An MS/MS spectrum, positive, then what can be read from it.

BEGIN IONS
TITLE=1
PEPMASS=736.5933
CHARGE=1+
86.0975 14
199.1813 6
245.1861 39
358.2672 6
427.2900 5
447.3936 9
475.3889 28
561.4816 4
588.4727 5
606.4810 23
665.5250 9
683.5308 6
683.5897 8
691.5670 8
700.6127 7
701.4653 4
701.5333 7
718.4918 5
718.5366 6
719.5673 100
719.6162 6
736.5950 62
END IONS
Formula only (level 4): C44H79N3O4, [M+Na]+. Retention 591 s.
Peaks: 736.5950 = C44H79N3NaO4+ (precursor); 719.5673 = C44H76N2NaO4+ (NH3 lost); 665.5250 = C40H70N2NaO4+ (C4H9N lost); 606.4810 = C38H65NNaO3+ (C6H14N2O lost); 561.4816 = C34H66NaO4+ (C10H13N3 lost); 427.2900 = C24H40N2NaO3+; 199.1813 = C11H23N2O+; 86.0975 = C5H12N+

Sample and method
Source given for the study: unidentified soil organisms
MS platform: TripleTOF 5600
Method: positive mode, TripleTOF 5600
Material: soil
Data set: Nitrogen deposition soil samples
Repository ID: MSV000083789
